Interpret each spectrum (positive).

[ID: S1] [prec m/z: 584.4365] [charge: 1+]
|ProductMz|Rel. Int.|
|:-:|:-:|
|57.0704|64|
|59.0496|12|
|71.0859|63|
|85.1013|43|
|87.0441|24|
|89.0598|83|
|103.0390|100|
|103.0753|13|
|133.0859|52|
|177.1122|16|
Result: Likely formula C29H58O10 ([M+NH4]+, ion C29H62NO10+). Class: Carboxylic acids and derivatives. (p = 1.00). Observed at 5.9 min.
Possible structures for C29H58O10 [M+NH4]+ (probability): CCCCCCCCCCCCCOCCOCCOCCOCCOCCOCCOCCOCC(=O)O (0.50) | none of these (0.50)
Peaks: m/z 57.0704 C4H9+ | m/z 59.0496 C3H7O+ | m/z 71.0859 C5H11+ | m/z 85.1013 C6H13+ | m/z 87.0441 C4H7O2+ | m/z 89.0598 C4H9O2+ | m/z 103.0390 C4H7O3+ | m/z 103.0753 C5H11O2+ | m/z 133.0859 C6H13O3+ | m/z 177.1122 C8H17O4+

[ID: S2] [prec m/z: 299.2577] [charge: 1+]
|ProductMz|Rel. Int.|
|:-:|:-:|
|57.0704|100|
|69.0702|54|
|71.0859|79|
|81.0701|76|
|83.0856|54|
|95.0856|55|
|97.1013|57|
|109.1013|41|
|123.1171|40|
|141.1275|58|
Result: The ion is C18H35O3+. Class: Fatty Acyls. (p = 1.00). Observed at 5.9 min.
Peaks: m/z 57.0704 C4H9+ | m/z 69.0702 C5H9+ | m/z 71.0859 C5H11+ | m/z 81.0701 C6H9+ | m/z 83.0856 C6H11+ | m/z 95.0856 C7H11+ | m/z 97.1013 C7H13+ | m/z 109.1013 C8H13+ | m/z 123.1171 C9H15+ | m/z 141.1275 C9H17O+

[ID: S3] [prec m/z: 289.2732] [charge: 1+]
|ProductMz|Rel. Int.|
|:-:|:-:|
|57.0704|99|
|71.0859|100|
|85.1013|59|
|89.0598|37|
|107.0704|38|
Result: Likely formula C17H36O3 ([M+H]+, ion C17H37O3+). Class: Organooxygen compounds. (p = 0.99). Observed at 5.9 min.
Possible structures for C17H36O3 [M+H]+ (probability): 2-(2-tridecoxyethoxy)ethanol, CCCCCCCCCCCCCOCCOCCO (0.27) | none of these (0.73)
Peaks: m/z 57.0704 C4H9+ | m/z 71.0859 C5H11+ | m/z 85.1013 C6H13+ | m/z 107.0704 C4H11O3+

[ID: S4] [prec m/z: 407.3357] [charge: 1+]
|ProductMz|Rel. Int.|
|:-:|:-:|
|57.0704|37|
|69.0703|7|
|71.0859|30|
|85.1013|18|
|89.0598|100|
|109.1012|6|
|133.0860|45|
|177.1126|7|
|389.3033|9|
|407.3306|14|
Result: [M+H]+ of C22H46O6. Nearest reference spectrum Laureth-5, CCCCCCCCCCCCOCCOCCOCCOCCOCCO; the fit is partial, so an isomer is as likely. The spectrum does not place double bonds or branches. (Organic oxygen compounds > Organooxygen compounds). Observed at 5.9 min.
Peaks: m/z 57.0704 C4H9+ | m/z 69.0703 C5H9+ | m/z 71.0859 C5H11+ | m/z 85.1013 C6H13+

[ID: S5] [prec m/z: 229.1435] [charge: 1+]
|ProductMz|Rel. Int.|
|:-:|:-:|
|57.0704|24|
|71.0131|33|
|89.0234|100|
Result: The ion is C12H21O4+. (p = 0.99). Observed at 5.9 min.
Peaks: m/z 57.0704 C4H9+ | m/z 71.0131 C3H3O2+ | m/z 89.0234 C3H5O3+

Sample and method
Source: Homo sapiens
Mass spectrometer: Q Exactive
This injection: material: saliva swab; time: day 4; clinical group: Staphylococcus aureus device infection; treatment: bacteriophage therapy with antibiotics; extract: methanol-water (4:1); method: C18 reverse phase, positive ESI, Q Exactive
Project: Bacteriophage
